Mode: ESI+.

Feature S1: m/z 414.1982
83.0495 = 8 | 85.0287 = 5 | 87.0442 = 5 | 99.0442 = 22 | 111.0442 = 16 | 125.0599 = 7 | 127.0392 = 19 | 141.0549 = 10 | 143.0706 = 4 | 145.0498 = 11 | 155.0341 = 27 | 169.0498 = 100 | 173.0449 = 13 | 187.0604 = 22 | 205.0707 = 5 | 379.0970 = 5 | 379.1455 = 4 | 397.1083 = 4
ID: Ion C16H32NO11+, likely [M+NH4]+ of C16H28O11; structure open. Likely class: Organooxygen compounds. Elutes at 3.0 min.
Fragment ions: 205.0707 C8H13O6+; 187.0604 C8H11O5+; 173.0449 C7H9O5+; 169.0498 C8H9O4+; 155.0341 C7H7O4+; 145.0498 C6H9O4+; 141.0549 C7H9O3+; 127.0392 C6H7O3+; 125.0599 C7H9O2+; 111.0442 C6H7O2+; 99.0442 C5H7O2+; 87.0442 C4H7O2+; 85.0287 C4H5O2+; 83.0495 C5H7O+

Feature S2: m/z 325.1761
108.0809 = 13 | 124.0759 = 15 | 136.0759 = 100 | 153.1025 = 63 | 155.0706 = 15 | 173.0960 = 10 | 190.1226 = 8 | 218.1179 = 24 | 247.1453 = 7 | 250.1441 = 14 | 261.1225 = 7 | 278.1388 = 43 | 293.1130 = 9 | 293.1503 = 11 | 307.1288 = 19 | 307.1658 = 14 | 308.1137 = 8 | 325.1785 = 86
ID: No annotation. Elutes at 3.0 min.

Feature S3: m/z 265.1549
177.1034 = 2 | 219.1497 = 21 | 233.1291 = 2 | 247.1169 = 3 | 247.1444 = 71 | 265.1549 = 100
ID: Composition C14H21N2O3+; not identified further. Elutes at 3.1 min.
Fragment ions: 265.1549 C14H21N2O3+ precursor; 247.1444 C14H19N2O2+ (loss of H2O); 219.1497 C13H19N2O+ (loss of CH2O2)

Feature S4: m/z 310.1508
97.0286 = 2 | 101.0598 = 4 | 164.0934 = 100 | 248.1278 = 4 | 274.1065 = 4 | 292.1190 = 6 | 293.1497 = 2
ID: Composition C13H20N5O4+; not identified further. Elutes at 3.1 min.
Fragment ions: 164.0934 C7H10N5+; 101.0598 C5H9O2+

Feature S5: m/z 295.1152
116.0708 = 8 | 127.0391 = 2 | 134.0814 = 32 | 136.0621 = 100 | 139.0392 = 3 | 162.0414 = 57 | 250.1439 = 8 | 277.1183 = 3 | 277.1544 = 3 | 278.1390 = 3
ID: Ion C11H15N6O4+, likely [M+H]+ of C11H14N6O4; structure open. Elutes at 3.1 min.
Chance of each structure for C11H14N6O4 [M+H]+: COC(=O)C(NC(=O)Nc1ncnc2nc[nH]c12)C(C)O (in silico), p=0.21; not listed, p=0.79
Fragment ions: 162.0414 C6H4N5O+; 136.0621 C5H6N5+; 134.0814 C5H12NO3+; 116.0708 C5H10NO2+

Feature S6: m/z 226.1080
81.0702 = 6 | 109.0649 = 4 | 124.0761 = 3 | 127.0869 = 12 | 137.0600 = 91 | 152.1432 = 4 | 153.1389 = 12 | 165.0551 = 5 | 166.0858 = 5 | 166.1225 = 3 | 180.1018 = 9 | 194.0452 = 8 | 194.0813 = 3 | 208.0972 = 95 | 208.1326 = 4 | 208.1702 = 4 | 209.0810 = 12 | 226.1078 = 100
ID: Ion C11H16NO4+, likely [M+H]+ of C11H15NO4; structure open. Elutes at 3.1 min.
Fragment ions: 226.1078 C11H16NO4+ precursor; 209.0810 C11H13O4+ (loss of NH3); 208.0972 C11H14NO3+ (loss of H2O); 180.1018 C10H14NO2+ (loss of CH2O2); 166.0858 C9H12NO2+ (loss of C2H4O2); 165.0551 C9H9O3+ (loss of C2H7NO); 137.0600 C8H9O2+ (loss of C3H7NO2); 109.0649 C7H9O+; 81.0702 C6H9+

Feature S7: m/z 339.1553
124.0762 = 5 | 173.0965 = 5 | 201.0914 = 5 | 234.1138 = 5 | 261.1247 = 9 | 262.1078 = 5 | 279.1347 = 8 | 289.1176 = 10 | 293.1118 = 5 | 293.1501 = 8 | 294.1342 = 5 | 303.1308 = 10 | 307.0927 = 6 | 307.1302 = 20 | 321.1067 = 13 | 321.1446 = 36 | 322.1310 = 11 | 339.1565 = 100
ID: Composition C16H23N2O6+; not identified further. Elutes at 3.1 min.
Chance of each structure for C16H22N2O6 [M+H]+: Pyriferine b, C=C1CCC(OC)C(=O)C1=C(O)C1(C)NC(=O)CCC(N)C(=O)O1, p=0.11; not listed, p=0.89
Fragment ions: 339.1565 C16H23N2O6+ precursor; 321.1446 C16H21N2O5+ (loss of H2O); 307.1302 C15H19N2O5+ (loss of CH4O); 294.1342 C15H20NO5+ (loss of CH3NO); 293.1501 C15H21N2O4+ (loss of CH2O2); 289.1176 C15H17N2O4+ (loss of CH6O2); 279.1347 C14H19N2O4+ (loss of C2H4O2); 262.1078 C14H16NO4+ (loss of C2H7NO2); 201.0914 C13H13O2+; 173.0965 C12H13O+; 124.0762 C7H10NO+

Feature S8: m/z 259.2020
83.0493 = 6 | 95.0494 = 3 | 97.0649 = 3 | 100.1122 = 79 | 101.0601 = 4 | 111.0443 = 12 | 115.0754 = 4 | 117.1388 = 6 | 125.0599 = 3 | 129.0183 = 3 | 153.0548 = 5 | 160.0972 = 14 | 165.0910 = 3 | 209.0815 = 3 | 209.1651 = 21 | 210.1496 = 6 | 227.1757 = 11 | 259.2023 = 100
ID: Ion C13H27N2O3+, likely [M+H]+ of C13H26N2O3; structure open. Likely class: Fatty Acyls. Elutes at 3.2 min.
Chance of each structure for C13H26N2O3 [M+H]+: methyl 6-(6-aminohexylamino)-6-oxohexanoate, COC(=O)CCCCC(=O)NCCCCCCN, p=0.45; 7-(6-aminohexylamino)-7-oxoheptanoic acid, NCCCCCCNC(=O)CCCCCC(=O)O, p=0.18; not listed, p=0.37
Fragment ions: 259.2023 C13H27N2O3+ precursor; 227.1757 C12H23N2O2+ (loss of CH4O); 210.1496 C12H20NO2+ (loss of CH7NO); 209.1651 C12H21N2O+ (loss of CH6O2); 160.0972 C7H14NO3+ (loss of C6H13N); 117.1388 C6H17N2+; 115.0754 C6H11O2+; 111.0443 C6H7O2+; 101.0601 C5H9O2+; 100.1122 C6H14N+; 97.0649 C6H9O+; 83.0493 C5H7O+

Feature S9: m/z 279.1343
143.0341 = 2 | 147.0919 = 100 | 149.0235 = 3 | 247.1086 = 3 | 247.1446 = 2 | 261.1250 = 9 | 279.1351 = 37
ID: Composition C14H19N2O4+; not identified further. Likely class: Nucleoside and nucleotide analogues. Elutes at 3.2 min.
Fragment ions: 279.1351 C14H19N2O4+ precursor; 147.0919 C9H11N2+

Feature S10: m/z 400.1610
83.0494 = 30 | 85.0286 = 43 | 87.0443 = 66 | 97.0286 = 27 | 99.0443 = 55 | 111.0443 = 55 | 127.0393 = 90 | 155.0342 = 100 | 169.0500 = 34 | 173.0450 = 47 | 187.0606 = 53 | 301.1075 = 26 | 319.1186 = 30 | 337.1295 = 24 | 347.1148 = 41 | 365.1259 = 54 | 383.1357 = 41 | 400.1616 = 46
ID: Ion C18H26NO9+, likely [M+NH4]+ of C18H22O9; structure open. Elutes at 3.2 min.
Fragment ions: 400.1616 C18H26NO9+ precursor; 337.1295 C17H21O7+ (loss of CH5NO2); 319.1186 C17H19O6+ (loss of CH7NO3); 301.1075 C17H17O5+ (loss of CH9NO4); 187.0606 C8H11O5+; 173.0450 C7H9O5+; 169.0500 C8H9O4+; 155.0342 C7H7O4+; 127.0393 C6H7O3+; 111.0443 C6H7O2+; 99.0443 C5H7O2+; 97.0286 C5H5O2+; 87.0443 C4H7O2+; 85.0286 C4H5O2+; 83.0494 C5H7O+

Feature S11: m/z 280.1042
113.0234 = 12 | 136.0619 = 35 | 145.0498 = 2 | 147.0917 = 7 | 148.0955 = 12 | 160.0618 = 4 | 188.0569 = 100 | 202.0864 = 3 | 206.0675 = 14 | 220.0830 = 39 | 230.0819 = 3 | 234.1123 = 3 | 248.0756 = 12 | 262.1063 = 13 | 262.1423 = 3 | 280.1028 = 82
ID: Ion C11H14N5O4+, likely [M+H]+ of C11H13N5O4; structure open. Likely class: Carboxylic acids and derivatives. Elutes at 3.2 min.
Chance of each structure for C11H13N5O4 [M+H]+: COC(=O)CC(Nc1ncnc2nc[nH]c12)C(=O)OC (in silico), p=0.17; not listed, p=0.83
Fragment ions: 280.1028 C11H14N5O4+ precursor; 220.0830 C9H10N5O2+ (loss of C2H4O2); 206.0675 C8H8N5O2+ (loss of C3H6O2); 188.0569 C8H6N5O+ (loss of C3H8O3); 147.0917 C9H11N2+; 136.0619 C5H6N5+; 113.0234 C5H5O3+

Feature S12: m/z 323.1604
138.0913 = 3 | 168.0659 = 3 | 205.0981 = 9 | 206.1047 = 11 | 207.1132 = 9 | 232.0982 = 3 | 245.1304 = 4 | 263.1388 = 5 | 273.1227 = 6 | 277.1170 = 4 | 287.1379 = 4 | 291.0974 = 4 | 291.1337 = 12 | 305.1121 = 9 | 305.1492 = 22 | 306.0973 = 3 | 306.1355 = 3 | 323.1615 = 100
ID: Ion formula probably C16H23N2O5+. Elutes at 3.2 min.
Fragment ions: 323.1615 C16H23N2O5+ precursor; 305.1492 C16H21N2O4+ (loss of H2O); 291.1337 C15H19N2O4+ (loss of CH4O); 273.1227 C15H17N2O3+ (loss of CH6O2); 263.1388 C14H19N2O3+ (loss of C2H4O2); 207.1132 C11H15N2O2+; 206.1047 C11H14N2O2+•; 205.0981 C11H13N2O2+; 168.0659 C8H10NO3+; 138.0913 C8H12NO+

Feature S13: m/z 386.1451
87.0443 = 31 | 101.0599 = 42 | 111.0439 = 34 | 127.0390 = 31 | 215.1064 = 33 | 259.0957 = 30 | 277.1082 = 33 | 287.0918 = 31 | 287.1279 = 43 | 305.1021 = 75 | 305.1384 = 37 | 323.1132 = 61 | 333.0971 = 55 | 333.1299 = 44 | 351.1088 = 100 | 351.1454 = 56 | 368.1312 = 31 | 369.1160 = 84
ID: Ion C17H24NO9+, likely [M+NH4]+ of C17H20O9; structure open. Elutes at 3.2 min.
Fragment ions: 351.1088 C17H19O8+ (loss of H2O + NH3); 333.0971 C17H17O7+ (loss of 2 H2O + NH3); 323.1132 C16H19O7+ (loss of CH5NO2); 305.1021 C16H17O6+ (loss of CH7NO3); 287.0918 C16H15O5+ (loss of CH9NO4); 277.1082 C15H17O5+; 215.1064 C14H15O2+; 127.0390 C6H7O3+; 111.0439 C6H7O2+; 101.0599 C5H9O2+; 87.0443 C4H7O2+

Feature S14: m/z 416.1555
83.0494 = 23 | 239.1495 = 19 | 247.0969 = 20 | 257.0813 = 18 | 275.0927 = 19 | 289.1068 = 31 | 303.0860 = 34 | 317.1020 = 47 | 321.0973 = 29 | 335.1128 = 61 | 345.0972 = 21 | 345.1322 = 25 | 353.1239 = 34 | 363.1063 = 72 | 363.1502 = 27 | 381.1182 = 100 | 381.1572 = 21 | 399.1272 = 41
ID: Ion C18H26NO10+, likely [M+NH4]+ of C18H22O10; structure open. Elutes at 3.2 min.
Fragment ions: 381.1182 C18H21O9+ (loss of H2O + NH3); 353.1239 C17H21O8+ (loss of CH5NO2); 345.0972 C18H17O7+ (loss of H9NO3); 335.1128 C17H19O7+ (loss of CH7NO3); 321.0973 C16H17O7+ (loss of C2H9NO3); 317.1020 C17H17O6+ (loss of CH9NO4); 303.0860 C16H15O6+; 289.1068 C16H17O5+; 275.0927 C15H15O5+; 257.0813 C15H13O4+; 247.0969 C14H15O4+; 83.0494 C5H7O+

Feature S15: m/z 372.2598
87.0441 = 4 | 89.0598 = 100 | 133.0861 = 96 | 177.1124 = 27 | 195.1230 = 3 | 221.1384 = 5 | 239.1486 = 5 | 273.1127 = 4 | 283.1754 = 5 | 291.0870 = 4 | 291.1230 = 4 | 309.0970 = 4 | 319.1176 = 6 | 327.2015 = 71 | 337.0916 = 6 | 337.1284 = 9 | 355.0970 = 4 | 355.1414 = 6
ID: Ion C16H38NO8+, likely [M+NH4]+ of C16H34O8; structure open. Likely class: Organooxygen compounds. Elutes at 3.2 min.
Chance of each structure for C16H34O8 [M+NH4]+: CCOCCOCCOCCOCCOCCOCCOCCO, p=0.20; not listed, p=0.80
Fragment ions: 327.2015 C14H31O8+ (loss of C2H7N); 283.1754 C12H27O7+ (loss of C4H11NO); 239.1486 C10H23O6+; 177.1124 C8H17O4+; 133.0861 C6H13O3+; 89.0598 C4H9O2+

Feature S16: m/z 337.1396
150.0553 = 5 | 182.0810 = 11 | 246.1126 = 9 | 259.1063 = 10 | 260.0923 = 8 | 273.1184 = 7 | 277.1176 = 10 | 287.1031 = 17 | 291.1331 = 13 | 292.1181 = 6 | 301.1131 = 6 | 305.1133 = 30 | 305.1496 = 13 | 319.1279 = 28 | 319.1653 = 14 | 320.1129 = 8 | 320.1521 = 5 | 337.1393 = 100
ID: Composition C16H21N2O6+; not identified further. Elutes at 3.3 min.
Fragment ions: 337.1393 C16H21N2O6+ precursor; 320.1129 C16H18NO6+ (loss of NH3); 305.1133 C15H17N2O5+ (loss of CH4O); 292.1181 C15H18NO5+ (loss of CH3NO); 287.1031 C15H15N2O4+ (loss of CH6O2); 277.1176 C14H17N2O4+ (loss of C2H4O2); 260.0923 C14H14NO4+ (loss of C2H7NO2); 246.1126 C14H16NO3+ (loss of C2H5NO3); 182.0810 C9H12NO3+; 150.0553 C8H8NO2+

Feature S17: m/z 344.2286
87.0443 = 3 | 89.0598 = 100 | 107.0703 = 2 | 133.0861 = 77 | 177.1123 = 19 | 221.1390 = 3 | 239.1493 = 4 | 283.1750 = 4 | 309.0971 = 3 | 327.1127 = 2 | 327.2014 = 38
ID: C14H30O8, seen as [M+NH4]+; assigned to heptaethylene glycol, OCCOCCOCCOCCOCCOCCOCCO. Likely class: Organooxygen compounds. Elutes at 3.3 min.
Chance of each structure for C14H30O8 [M+NH4]+: heptaethylene glycol, OCCOCCOCCOCCOCCOCCOCCO, p=0.96; not listed, p=0.04
Fragment ions: 327.2014 C14H31O8+ (loss of NH3); 283.1750 C12H27O7+ (*OCCOCCOCCOCCOCCOCCO); 177.1123 C8H17O4+ (*CCOCCOCCOCCO); 133.0861 C6H13O3+ (*CCOCCOCCO); 89.0598 C4H9O2+ (*CCOCCO)

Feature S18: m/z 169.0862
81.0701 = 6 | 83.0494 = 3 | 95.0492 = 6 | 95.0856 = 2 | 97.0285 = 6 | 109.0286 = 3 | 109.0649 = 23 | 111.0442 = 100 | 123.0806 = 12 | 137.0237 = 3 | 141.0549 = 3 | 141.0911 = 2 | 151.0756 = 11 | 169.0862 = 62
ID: Ion C9H13O3+, likely [M+H]+ of C9H12O3; structure open. Elutes at 3.3 min.
Fragment ions: 169.0862 C9H13O3+ precursor; 151.0756 C9H11O2+ (loss of H2O); 123.0806 C8H11O+ (loss of CH2O2); 111.0442 C6H7O2+ (loss of C3H6O); 109.0649 C7H9O+ (loss of C2H4O2); 97.0285 C5H5O2+ (loss of C4H8O); 95.0492 C6H7O+ (loss of C3H6O2); 81.0701 C6H9+ (loss of C3H4O3)

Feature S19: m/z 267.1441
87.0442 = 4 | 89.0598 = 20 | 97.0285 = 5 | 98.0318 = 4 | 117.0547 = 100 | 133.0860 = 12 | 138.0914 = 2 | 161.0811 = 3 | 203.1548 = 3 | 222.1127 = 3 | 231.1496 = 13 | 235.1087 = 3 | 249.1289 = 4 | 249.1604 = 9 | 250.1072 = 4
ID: Ion C11H23O7+, likely [M+H]+ of C11H22O7; structure open. Likely class: Carboxylic acids and derivatives. Elutes at 3.3 min.
Fragment ions: 133.0860 C6H13O3+; 117.0547 C5H9O3+; 97.0285 C5H5O2+; 89.0598 C4H9O2+

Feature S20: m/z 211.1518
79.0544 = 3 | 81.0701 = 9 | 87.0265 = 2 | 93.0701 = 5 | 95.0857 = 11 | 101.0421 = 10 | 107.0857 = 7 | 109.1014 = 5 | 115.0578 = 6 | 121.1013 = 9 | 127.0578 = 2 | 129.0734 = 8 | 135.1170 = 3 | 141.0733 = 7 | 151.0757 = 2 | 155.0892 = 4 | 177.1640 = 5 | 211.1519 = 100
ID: Composition C13H23S+; not identified further. Elutes at 3.3 min.
Fragment ions: 211.1519 C13H23S+ precursor; 177.1640 C13H21+ (loss of H2S); 155.0892 C9H15S+ (loss of C4H8); 141.0733 C8H13S+ (loss of C5H10); 135.1170 C10H15+ (loss of C3H8S); 129.0734 C7H13S+ (loss of C6H10); 127.0578 C7H11S+ (loss of C6H12); 121.1013 C9H13+ (loss of C4H10S); 115.0578 C6H11S+ (loss of C7H12); 109.1014 C8H13+; 107.0857 C8H11+; 101.0421 C5H9S+; 95.0857 C7H11+; 93.0701 C7H9+; 87.0265 C4H7S+; 81.0701 C6H9+; 79.0544 C6H7+

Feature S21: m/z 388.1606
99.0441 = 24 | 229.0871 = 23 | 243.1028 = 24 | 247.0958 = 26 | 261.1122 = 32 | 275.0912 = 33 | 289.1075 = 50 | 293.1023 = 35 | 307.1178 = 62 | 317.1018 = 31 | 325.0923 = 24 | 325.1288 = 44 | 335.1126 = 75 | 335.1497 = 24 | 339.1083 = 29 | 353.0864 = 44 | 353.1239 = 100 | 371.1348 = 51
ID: Ion C17H26NO9+, likely [M+NH4]+ of C17H22O9; structure open. Likely class: Prenol lipids. Elutes at 3.4 min.
Fragment ions: 371.1348 C17H23O9+ (loss of NH3); 353.1239 C17H21O8+ (loss of H2O + NH3); 339.1083 C16H19O8+ (loss of CH7NO); 335.1126 C17H19O7+ (loss of 2 H2O + NH3); 325.1288 C16H21O7+ (loss of CH5NO2); 325.0923 C15H17O8+ (loss of C2H9NO); 317.1018 C17H17O6+ (loss of H9NO3); 307.1178 C16H19O6+ (loss of CH7NO3); 293.1023 C15H17O6+ (loss of C2H9NO3); 289.1075 C16H17O5+ (loss of CH9NO4); 275.0912 C15H15O5+; 261.1122 C15H17O4+; 247.0958 C14H15O4+; 229.0871 C14H13O3+; 99.0441 C5H7O2+

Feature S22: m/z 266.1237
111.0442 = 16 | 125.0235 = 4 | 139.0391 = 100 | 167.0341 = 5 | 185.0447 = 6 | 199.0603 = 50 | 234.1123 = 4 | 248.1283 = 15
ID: Ion C10H20NO7+, likely [M+NH4]+ of C10H16O7; structure open. Elutes at 3.4 min.
Fragment ions: 199.0603 C9H11O5+ (loss of CH9NO2); 185.0447 C8H9O5+ (loss of C2H11NO2); 167.0341 C8H7O4+ (loss of C2H13NO3); 139.0391 C7H7O3+; 111.0442 C6H7O2+

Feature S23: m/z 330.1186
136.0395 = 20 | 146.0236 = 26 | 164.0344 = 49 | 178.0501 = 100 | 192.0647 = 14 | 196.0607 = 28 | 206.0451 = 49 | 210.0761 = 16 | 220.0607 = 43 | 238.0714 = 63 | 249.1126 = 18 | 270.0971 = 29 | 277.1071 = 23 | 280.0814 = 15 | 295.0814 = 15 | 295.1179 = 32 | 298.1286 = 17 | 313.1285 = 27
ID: Ion formula probably C14H20NO8+. Elutes at 3.4 min.
Fragment ions: 295.0814 C14H15O7+ (loss of H2O + NH3); 280.0814 C13H14NO6+ (loss of CH6O2); 270.0971 C12H16NO6+ (loss of C2H4O2); 238.0714 C11H12NO5+ (loss of C3H8O3); 220.0607 C11H10NO4+; 210.0761 C10H12NO4+; 196.0607 C9H10NO4+; 178.0501 C9H8NO3+; 164.0344 C8H6NO3+; 136.0395 C7H6NO2+

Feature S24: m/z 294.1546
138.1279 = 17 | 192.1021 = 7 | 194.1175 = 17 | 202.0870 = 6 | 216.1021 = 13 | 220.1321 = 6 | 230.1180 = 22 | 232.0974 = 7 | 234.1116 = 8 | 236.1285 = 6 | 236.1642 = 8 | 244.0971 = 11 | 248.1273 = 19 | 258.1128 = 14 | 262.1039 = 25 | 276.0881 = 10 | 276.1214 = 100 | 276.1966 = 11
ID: Not annotated. Elutes at 3.4 min.

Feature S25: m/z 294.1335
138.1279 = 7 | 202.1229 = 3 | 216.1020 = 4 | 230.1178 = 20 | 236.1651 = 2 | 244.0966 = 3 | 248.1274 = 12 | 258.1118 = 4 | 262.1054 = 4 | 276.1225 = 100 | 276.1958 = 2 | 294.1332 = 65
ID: Composition C15H20NO5+; not identified further. Elutes at 3.5 min.
Fragment ions: 294.1332 C15H20NO5+ precursor; 276.1225 C15H18NO4+ (loss of H2O); 248.1274 C14H18NO3+ (loss of CH2O2); 230.1178 C14H16NO2+ (loss of CH2O2 + H2O); 138.1279 C9H16N+

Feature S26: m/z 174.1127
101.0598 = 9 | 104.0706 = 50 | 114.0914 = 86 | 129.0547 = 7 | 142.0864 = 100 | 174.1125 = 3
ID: Ion C8H16NO3+, likely [M+H]+ of C8H15NO3; structure open. Elutes at 3.5 min.
Chance of each structure for C8H15NO3 [M+H]+: methyl 5-(ethylamino)-5-oxopentanoate, CCNC(=O)CCCC(=O)OC, p=0.18; not listed, p=0.82
Fragment ions: 174.1125 C8H16NO3+ precursor; 142.0864 C7H12NO2+ (loss of CH4O); 129.0547 C6H9O3+ (loss of C2H7N); 114.0914 C6H12NO+ (loss of C2H4O2); 104.0706 C4H10NO2+ (loss of C4H6O); 101.0598 C5H9O2+ (loss of C3H7NO)

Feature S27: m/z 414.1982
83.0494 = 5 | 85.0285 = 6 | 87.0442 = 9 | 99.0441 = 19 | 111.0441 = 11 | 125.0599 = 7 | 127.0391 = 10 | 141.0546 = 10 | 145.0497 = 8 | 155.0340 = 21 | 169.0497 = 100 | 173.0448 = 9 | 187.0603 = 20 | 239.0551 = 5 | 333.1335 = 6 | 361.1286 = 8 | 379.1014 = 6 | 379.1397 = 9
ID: Ion C16H32NO11+, likely [M+NH4]+ of C16H28O11; structure open. Likely class: Organooxygen compounds. Elutes at 3.5 min.
Fragment ions: 187.0603 C8H11O5+; 173.0448 C7H9O5+; 169.0497 C8H9O4+; 155.0340 C7H7O4+; 145.0497 C6H9O4+; 141.0546 C7H9O3+; 127.0391 C6H7O3+; 125.0599 C7H9O2+; 111.0441 C6H7O2+; 99.0441 C5H7O2+; 87.0442 C4H7O2+; 85.0285 C4H5O2+; 83.0494 C5H7O+

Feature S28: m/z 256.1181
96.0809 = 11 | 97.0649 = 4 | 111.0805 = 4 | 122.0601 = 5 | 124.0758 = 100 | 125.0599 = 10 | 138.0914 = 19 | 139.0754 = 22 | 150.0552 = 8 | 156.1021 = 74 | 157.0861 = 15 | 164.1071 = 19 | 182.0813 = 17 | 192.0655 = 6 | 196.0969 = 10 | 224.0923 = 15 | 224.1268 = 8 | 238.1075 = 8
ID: Composition C12H18NO5+; not identified further. Elutes at 3.5 min.
Fragment ions: 238.1075 C12H16NO4+ (loss of H2O); 224.0923 C11H14NO4+ (loss of CH4O); 196.0969 C10H14NO3+ (loss of C2H4O2); 192.0655 C10H10NO3+ (loss of C2H8O2); 182.0813 C9H12NO3+ (loss of C3H6O2); 164.1071 C10H14NO+ (loss of C2H4O4); 157.0861 C8H13O3+ (loss of C4H5NO2); 156.1021 C8H14NO2+; 150.0552 C8H8NO2+; 139.0754 C8H11O2+; 138.0914 C8H12NO+; 125.0599 C7H9O2+; 124.0758 C7H10NO+; 122.0601 C7H8NO+; 97.0649 C6H9O+; 96.0809 C6H10N+

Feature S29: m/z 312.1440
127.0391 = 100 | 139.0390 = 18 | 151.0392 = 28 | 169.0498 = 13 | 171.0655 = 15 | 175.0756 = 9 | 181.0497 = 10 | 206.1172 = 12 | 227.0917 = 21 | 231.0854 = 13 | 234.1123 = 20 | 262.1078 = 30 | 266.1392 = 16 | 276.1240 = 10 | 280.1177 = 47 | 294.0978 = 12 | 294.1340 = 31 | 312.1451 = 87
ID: Ion C15H22NO6+, likely [M+H]+ of C15H21NO6; structure open. Elutes at 3.5 min.
Fragment ions: 312.1451 C15H22NO6+ precursor; 294.1340 C15H20NO5+ (loss of H2O); 280.1177 C14H18NO5+ (loss of CH4O); 276.1240 C15H18NO4+ (loss of 2 H2O); 266.1392 C14H20NO4+ (loss of CH2O2); 262.1078 C14H16NO4+ (loss of CH6O2); 234.1123 C13H16NO3+ (loss of C2H6O3); 227.0917 C11H15O5+ (loss of C4H7NO); 206.1172 C12H16NO2+; 181.0497 C9H9O4+; 175.0756 C11H11O2+; 171.0655 C8H11O4+; 169.0498 C8H9O4+; 151.0392 C8H7O3+; 139.0390 C7H7O3+; 127.0391 C6H7O3+

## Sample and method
Study organism: Coral reef
Preparation in this study: Solid-phase extraction of dissolved organic matter from seawater incubations; LC-MS/MS on Q Exactive; feature-based molecular networking with MZmine2.
Sample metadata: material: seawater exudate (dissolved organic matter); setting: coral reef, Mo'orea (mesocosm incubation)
Title: IIN - Coral Reef Metabolites Moorea
